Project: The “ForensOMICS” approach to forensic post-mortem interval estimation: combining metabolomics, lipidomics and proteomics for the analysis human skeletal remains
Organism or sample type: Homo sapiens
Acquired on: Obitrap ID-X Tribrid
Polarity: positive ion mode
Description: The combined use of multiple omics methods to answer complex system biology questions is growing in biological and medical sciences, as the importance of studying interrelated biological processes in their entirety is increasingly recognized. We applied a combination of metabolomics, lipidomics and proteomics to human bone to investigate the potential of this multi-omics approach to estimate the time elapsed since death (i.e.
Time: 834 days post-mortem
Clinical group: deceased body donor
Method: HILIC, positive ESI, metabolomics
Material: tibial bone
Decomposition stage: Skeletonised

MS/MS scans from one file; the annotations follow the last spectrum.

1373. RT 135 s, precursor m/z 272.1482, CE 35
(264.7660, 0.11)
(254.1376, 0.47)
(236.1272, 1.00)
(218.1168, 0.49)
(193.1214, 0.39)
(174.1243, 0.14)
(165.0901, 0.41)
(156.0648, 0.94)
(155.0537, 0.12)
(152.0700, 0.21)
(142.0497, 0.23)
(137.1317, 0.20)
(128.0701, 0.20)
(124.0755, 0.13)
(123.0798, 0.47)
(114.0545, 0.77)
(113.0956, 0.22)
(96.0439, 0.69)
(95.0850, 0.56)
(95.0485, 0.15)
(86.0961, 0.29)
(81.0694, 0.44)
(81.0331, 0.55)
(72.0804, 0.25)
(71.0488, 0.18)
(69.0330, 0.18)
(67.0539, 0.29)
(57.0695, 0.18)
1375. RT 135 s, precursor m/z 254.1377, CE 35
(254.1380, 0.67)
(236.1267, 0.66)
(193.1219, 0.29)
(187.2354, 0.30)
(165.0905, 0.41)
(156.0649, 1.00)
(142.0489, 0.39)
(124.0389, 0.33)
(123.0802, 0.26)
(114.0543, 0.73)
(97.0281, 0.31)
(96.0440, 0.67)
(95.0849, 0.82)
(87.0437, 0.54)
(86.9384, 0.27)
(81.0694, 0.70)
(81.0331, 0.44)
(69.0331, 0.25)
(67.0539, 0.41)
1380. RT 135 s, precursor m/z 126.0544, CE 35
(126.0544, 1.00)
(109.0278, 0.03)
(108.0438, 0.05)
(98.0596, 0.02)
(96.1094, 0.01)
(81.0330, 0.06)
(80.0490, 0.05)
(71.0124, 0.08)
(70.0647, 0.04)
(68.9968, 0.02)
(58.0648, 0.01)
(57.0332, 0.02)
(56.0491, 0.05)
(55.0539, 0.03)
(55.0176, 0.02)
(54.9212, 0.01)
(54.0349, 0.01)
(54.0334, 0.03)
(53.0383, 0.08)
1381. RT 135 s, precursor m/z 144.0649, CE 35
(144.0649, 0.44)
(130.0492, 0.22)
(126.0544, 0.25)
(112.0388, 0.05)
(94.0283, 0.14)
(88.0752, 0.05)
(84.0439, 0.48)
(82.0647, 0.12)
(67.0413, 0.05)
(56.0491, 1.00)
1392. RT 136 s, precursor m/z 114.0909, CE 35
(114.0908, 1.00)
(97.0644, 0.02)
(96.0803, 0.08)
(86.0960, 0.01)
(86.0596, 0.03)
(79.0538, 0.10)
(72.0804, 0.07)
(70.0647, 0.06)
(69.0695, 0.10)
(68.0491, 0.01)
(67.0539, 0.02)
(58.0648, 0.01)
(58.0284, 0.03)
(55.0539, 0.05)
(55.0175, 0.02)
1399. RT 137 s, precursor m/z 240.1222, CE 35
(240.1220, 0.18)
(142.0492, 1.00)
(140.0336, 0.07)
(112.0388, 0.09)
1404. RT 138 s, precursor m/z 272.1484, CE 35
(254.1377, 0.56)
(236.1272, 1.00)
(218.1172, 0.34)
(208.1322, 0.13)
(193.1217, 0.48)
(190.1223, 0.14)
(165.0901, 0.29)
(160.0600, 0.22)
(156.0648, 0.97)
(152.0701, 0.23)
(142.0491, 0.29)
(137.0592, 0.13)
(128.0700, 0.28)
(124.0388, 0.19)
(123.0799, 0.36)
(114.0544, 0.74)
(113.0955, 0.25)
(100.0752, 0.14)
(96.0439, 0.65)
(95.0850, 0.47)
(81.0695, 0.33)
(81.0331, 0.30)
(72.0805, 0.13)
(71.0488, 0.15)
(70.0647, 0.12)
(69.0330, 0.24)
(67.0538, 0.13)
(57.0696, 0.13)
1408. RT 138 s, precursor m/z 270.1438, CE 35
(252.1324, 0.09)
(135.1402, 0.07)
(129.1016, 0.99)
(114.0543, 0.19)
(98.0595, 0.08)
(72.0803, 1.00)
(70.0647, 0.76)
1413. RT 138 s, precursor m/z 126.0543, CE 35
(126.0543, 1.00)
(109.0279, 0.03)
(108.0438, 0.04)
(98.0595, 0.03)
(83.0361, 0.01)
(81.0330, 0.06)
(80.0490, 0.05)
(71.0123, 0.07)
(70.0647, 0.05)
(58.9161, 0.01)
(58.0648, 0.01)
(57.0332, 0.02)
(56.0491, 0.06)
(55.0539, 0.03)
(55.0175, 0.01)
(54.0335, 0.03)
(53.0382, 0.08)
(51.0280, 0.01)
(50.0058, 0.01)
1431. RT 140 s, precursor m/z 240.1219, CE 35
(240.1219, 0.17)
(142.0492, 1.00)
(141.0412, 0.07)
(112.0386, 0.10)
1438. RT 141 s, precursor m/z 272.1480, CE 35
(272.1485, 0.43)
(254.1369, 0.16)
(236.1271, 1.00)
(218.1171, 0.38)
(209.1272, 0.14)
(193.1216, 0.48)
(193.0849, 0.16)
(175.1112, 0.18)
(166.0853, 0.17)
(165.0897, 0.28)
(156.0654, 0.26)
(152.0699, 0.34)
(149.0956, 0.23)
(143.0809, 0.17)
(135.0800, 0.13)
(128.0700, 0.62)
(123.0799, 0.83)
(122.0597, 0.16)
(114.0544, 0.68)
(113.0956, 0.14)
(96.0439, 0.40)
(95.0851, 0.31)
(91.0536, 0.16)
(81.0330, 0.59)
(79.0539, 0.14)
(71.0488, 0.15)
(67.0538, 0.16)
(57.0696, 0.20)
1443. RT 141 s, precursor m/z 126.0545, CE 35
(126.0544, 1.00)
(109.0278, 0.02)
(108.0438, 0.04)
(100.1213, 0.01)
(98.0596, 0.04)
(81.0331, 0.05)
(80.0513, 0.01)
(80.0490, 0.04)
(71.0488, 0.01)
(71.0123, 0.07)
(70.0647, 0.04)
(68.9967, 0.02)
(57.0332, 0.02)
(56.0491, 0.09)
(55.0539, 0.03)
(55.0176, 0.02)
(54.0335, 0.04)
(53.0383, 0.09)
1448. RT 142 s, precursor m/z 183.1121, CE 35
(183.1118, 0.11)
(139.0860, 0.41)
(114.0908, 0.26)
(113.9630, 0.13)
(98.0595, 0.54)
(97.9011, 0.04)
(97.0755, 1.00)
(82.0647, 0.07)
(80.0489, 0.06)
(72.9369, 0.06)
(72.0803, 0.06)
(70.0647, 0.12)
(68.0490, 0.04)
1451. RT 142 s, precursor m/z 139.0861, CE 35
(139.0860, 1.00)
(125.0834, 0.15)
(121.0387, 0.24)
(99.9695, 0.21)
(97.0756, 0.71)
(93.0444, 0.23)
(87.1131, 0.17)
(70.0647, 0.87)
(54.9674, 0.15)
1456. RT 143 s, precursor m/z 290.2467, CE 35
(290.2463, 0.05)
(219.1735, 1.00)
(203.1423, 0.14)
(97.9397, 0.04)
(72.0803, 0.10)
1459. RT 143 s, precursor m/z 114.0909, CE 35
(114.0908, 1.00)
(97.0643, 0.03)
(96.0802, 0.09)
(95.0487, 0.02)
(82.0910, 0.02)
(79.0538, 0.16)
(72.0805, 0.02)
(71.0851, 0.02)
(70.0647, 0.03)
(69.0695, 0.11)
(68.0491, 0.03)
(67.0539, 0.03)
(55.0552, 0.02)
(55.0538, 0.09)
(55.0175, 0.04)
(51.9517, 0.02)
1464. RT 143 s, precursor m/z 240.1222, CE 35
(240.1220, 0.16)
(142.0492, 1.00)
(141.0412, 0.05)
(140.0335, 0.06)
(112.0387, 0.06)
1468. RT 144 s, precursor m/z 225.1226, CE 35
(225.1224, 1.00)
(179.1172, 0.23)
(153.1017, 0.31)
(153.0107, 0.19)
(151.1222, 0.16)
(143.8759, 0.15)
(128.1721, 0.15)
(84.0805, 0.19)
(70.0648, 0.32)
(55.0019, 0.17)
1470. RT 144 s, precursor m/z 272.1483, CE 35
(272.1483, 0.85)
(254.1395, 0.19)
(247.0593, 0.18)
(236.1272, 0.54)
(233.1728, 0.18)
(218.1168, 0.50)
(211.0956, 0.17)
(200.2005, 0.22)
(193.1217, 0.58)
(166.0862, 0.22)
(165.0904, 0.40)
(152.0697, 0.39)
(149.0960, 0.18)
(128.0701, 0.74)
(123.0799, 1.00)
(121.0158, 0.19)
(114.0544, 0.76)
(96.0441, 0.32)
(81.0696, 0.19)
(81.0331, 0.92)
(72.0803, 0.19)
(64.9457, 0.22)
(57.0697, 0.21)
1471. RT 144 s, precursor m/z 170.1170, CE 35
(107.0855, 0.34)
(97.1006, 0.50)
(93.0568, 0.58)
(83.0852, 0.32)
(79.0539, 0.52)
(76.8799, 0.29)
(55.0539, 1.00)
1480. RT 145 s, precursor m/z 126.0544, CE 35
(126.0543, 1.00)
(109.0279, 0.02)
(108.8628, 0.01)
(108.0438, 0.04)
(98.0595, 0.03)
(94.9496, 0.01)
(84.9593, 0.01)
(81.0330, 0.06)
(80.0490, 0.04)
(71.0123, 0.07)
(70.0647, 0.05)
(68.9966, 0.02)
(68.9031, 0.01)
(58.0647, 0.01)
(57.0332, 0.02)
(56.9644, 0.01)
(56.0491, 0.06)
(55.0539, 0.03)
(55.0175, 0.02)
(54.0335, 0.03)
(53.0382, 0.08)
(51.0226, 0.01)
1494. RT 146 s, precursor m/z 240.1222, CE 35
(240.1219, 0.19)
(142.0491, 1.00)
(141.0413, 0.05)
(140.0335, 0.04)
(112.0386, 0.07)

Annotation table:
1373 (272.1482): Likely formula C13H21NO5 ([M+H]+, ion C13H22NO5+).
Peak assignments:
- 254.1376 C13H20NO4+
- 236.1272 C13H18NO3+
- 218.1168 C13H16NO2+
- 193.1214 C12H17O2+
- 165.0901 C10H13O2+
- 156.0648 C7H10NO3+
- 152.0700 C8H10NO2+
- 142.0497 C6H8NO3+
- 137.1317 C10H17+
- 128.0701 C6H10NO2+
- 124.0755 C7H10NO+
- 123.0798 C8H11O+
- 114.0545 C5H8NO2+
- 113.0956 C7H13O+
- 96.0439 C5H6NO+
- 95.0850 C7H11+
- 95.0485 C6H7O+
- 86.0961 C5H12N+
- 81.0694 C6H9+
- 81.0331 C5H5O+
- 72.0804 C4H10N+
- 71.0488 C4H7O+
- 69.0330 C4H5O+
- 67.0539 C5H7+
- 57.0695 C4H9+
1375 (254.1377): Composition C13H20NO4+; not identified further.
Peak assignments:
- 254.1380 precursor
- 236.1267 C13H18NO3+
- 193.1219 C12H17O2+
- 165.0905 C10H13O2+
- 156.0649 C7H10NO3+
- 142.0489 C6H8NO3+
- 124.0389 C6H6NO2+
- 123.0802 C8H11O+
- 114.0543 C5H8NO2+
- 97.0281 C5H5O2+
- 96.0440 C5H6NO+
- 95.0849 C7H11+
- 87.0437 C4H7O2+
- 81.0694 C6H9+
- 81.0331 C5H5O+
- 69.0331 C4H5O+
- 67.0539 C5H7+
1380 (126.0544): Composition C6H8NO2+; not identified further.
Peak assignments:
- 126.0544 precursor
- 109.0278 C6H5O2+
- 108.0438 C6H6NO+
- 98.0596 C5H8NO+
- 81.0330 C5H5O+
- 80.0490 C5H6N+
- 71.0124 C3H3O2+
- 70.0647 C4H8N+
- 68.9968 C3HO2+
- 57.0332 C3H5O+
- 56.0491 C3H6N+
- 55.0539 C4H7+
- 55.0176 C3H3O+
- 54.0334 C3H4N+
- 53.0383 C4H5+
1381 (144.0649): Likely formula C6H9NO3 ([M+H]+, ion C6H10NO3+).
Peak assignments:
- 144.0649 precursor
- 130.0492 C5H8NO3+
- 126.0544 C6H8NO2+
- 112.0388 C5H6NO2+
- 94.0283 C5H4NO+
- 88.0752 C4H10NO+
- 84.0439 C4H6NO+
- 82.0647 C5H8N+
- 56.0491 C3H6N+
1392 (114.0909): Composition C6H12NO+; not identified further.
Peak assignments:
- 114.0908 precursor
- 97.0644 C6H9O+
- 96.0803 C6H10N+
- 86.0960 C5H12N+
- 86.0596 C4H8NO+
- 79.0538 C6H7+
- 72.0804 C4H10N+
- 70.0647 C4H8N+
- 69.0695 C5H9+
- 68.0491 C4H6N+
- 67.0539 C5H7+
- 58.0648 C3H8N+
- 58.0284 C2H4NO+
- 55.0539 C4H7+
- 55.0175 C3H3O+
1399 (240.1222): Dihydroisoflavipucine, C12H17NO4, [M+H]+, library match (level 2). SMILES c1(C)cc2c(c(=O)[nH]1)OC(C(O)CC(C)C)O2.
Peak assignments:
- 240.1220 precursor
- 142.0492 C6H8NO3+
- 140.0336 C6H6NO3+
- 112.0388 C5H6NO2+
1404 (272.1484): Likely formula C13H21NO5 ([M+H]+, ion C13H22NO5+).
Peak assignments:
- 254.1377 C13H20NO4+
- 236.1272 C13H18NO3+
- 218.1172 C13H16NO2+
- 208.1322 C12H18NO2+
- 193.1217 C12H17O2+
- 190.1223 C12H16NO+
- 165.0901 C10H13O2+
- 160.0600 C6H10NO4+
- 156.0648 C7H10NO3+
- 152.0701 C8H10NO2+
- 142.0491 C6H8NO3+
- 137.0592 C8H9O2+
- 128.0700 C6H10NO2+
- 124.0388 C6H6NO2+
- 123.0799 C8H11O+
- 114.0544 C5H8NO2+
- 113.0955 C7H13O+
- 100.0752 C5H10NO+
- 96.0439 C5H6NO+
- 95.0850 C7H11+
- 81.0695 C6H9+
- 81.0331 C5H5O+
- 72.0805 C4H10N+
- 71.0488 C4H7O+
- 70.0647 C4H8N+
- 69.0330 C4H5O+
- 67.0538 C5H7+
- 57.0696 C4H9+
1408 (270.1438): Likely formula C12H19N3O4 ([M+H]+, ion C12H20N3O4+).
Peak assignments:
- 252.1324 C12H18N3O3+
- 129.1016 C6H13N2O+
- 114.0543 C5H8NO2+
- 98.0595 C5H8NO+
- 72.0803 C4H10N+
- 70.0647 C4H8N+
1413 (126.0543): Composition C6H8NO2+; not identified further. May be an in-source fragment.
Peak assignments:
- 126.0543 precursor
- 109.0279 C6H5O2+
- 108.0438 C6H6NO+
- 98.0595 C5H8NO+
- 81.0330 C5H5O+
- 80.0490 C5H6N+
- 71.0123 C3H3O2+
- 70.0647 C4H8N+
- 57.0332 C3H5O+
- 56.0491 C3H6N+
- 55.0539 C4H7+
- 55.0175 C3H3O+
- 54.0335 C3H4N+
- 53.0382 C4H5+
1431 (240.1219): Neutral formula C12H17NO4 ([M+H]+); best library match Dihydroisoflavipucine, SMILES Cc1cc2c(c(=O)[nH]1)OC(C(O)CC(C)C)O2.
Peak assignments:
- 240.1219 precursor
- 142.0492 C6H8NO3+
- 112.0386 C5H6NO2+
1438 (272.1480): Likely formula C13H21NO5 ([M+H]+, ion C13H22NO5+).
Peak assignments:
- 272.1485 precursor
- 254.1369 C13H20NO4+
- 236.1271 C13H18NO3+
- 218.1171 C13H16NO2+
- 193.1216 C12H17O2+
- 193.0849 C11H13O3+
- 175.1112 C12H15O+
- 166.0853 C9H12NO2+
- 165.0897 C10H13O2+
- 156.0654 C7H10NO3+
- 152.0699 C8H10NO2+
- 149.0956 C10H13O+
- 135.0800 C9H11O+
- 128.0700 C6H10NO2+
- 123.0799 C8H11O+
- 122.0597 C7H8NO+
- 114.0544 C5H8NO2+
- 113.0956 C7H13O+
- 96.0439 C5H6NO+
- 95.0851 C7H11+
- 91.0536 C7H7+
- 81.0330 C5H5O+
- 79.0539 C6H7+
- 71.0488 C4H7O+
- 67.0538 C5H7+
- 57.0696 C4H9+
1443 (126.0545): Composition C6H8NO2+; not identified further. May be an in-source fragment.
Peak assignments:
- 126.0544 precursor
- 109.0278 C6H5O2+
- 108.0438 C6H6NO+
- 98.0596 C5H8NO+
- 81.0331 C5H5O+
- 80.0490 C5H6N+
- 71.0488 C4H7O+
- 71.0123 C3H3O2+
- 70.0647 C4H8N+
- 68.9967 C3HO2+
- 57.0332 C3H5O+
- 56.0491 C3H6N+
- 55.0539 C4H7+
- 55.0176 C3H3O+
- 54.0335 C3H4N+
- 53.0383 C4H5+
1448 (183.1121): Composition C9H15N2O2+; not identified further.
Peak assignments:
- 183.1118 precursor
- 139.0860 C7H11N2O+
- 114.0908 C6H12NO+
- 98.0595 C5H8NO+
- 97.0755 C5H9N2+
- 82.0647 C5H8N+
- 80.0489 C5H6N+
- 72.0803 C4H10N+
- 70.0647 C4H8N+
- 68.0490 C4H6N+
1451 (139.0861): Composition C7H11N2O+; not identified further.
Peak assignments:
- 139.0860 precursor
- 97.0756 C5H9N2+
- 93.0444 C5H5N2+
- 70.0647 C4H8N+
1456 (290.2467): Composition C19H32NO+; not identified further. Likely class: Benzene and substituted derivatives.
Peak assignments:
- 290.2463 precursor
- 219.1735 C15H23O+
- 203.1423 C14H19O+
- 72.0803 C4H10N+
1459 (114.0909): Composition C6H12NO+; not identified further.
Peak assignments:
- 114.0908 precursor
- 97.0643 C6H9O+
- 96.0802 C6H10N+
- 79.0538 C6H7+
- 72.0805 C4H10N+
- 71.0851 C5H11+
- 70.0647 C4H8N+
- 69.0695 C5H9+
- 68.0491 C4H6N+
- 67.0539 C5H7+
- 55.0538 C4H7+
- 55.0175 C3H3O+
1464 (240.1222): Composition C12H18NO4+; not identified further.
Peak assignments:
- 240.1220 precursor
- 142.0492 C6H8NO3+
- 140.0335 C6H6NO3+
- 112.0387 C5H6NO2+
1468 (225.1226): Composition C11H17N2O3+; not identified further.
Peak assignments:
- 225.1224 precursor
- 179.1172 C10H15N2O+
- 153.1017 C8H13N2O+
- 151.1222 C9H15N2+
- 84.0805 C5H10N+
- 70.0648 C4H8N+
1470 (272.1483): Likely formula C13H21NO5 ([M+H]+, ion C13H22NO5+).
Peak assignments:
- 272.1483 precursor
- 236.1272 C13H18NO3+
- 218.1168 C13H16NO2+
- 211.0956 C11H15O4+
- 193.1217 C12H17O2+
- 166.0862 C9H12NO2+
- 165.0904 C10H13O2+
- 152.0697 C8H10NO2+
- 149.0960 C10H13O+
- 128.0701 C6H10NO2+
- 123.0799 C8H11O+
- 114.0544 C5H8NO2+
- 96.0441 C5H6NO+
- 81.0696 C6H9+
- 81.0331 C5H5O+
- 72.0803 C4H10N+
- 57.0697 C4H9+
1471 (170.1170): Composition C9H16NO2+; not identified further.
Peak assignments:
- 107.0855 C8H11+
- 97.1006 C7H13+
- 93.0568 C6H7N+•
- 83.0852 C6H11+
- 79.0539 C6H7+
- 55.0539 C4H7+
1480 (126.0544): Composition C6H8NO2+; not identified further. May be an in-source fragment.
Peak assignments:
- 126.0543 precursor
- 109.0279 C6H5O2+
- 108.0438 C6H6NO+
- 98.0595 C5H8NO+
- 81.0330 C5H5O+
- 80.0490 C5H6N+
- 71.0123 C3H3O2+
- 70.0647 C4H8N+
- 68.9966 C3HO2+
- 57.0332 C3H5O+
- 56.0491 C3H6N+
- 55.0539 C4H7+
- 55.0175 C3H3O+
- 54.0335 C3H4N+
- 53.0382 C4H5+
- 51.0226 C4H3+
1494 (240.1222): [M+H]+ of Dihydroisoflavipucine (C12H17NO4); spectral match. C1(C(O)CC(C)C)Oc2cc(C)[nH]c(=O)c2O1.
Peak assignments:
- 240.1219 precursor
- 142.0491 C6H8NO3+
- 140.0335 C6H6NO3+
- 112.0386 C5H6NO2+
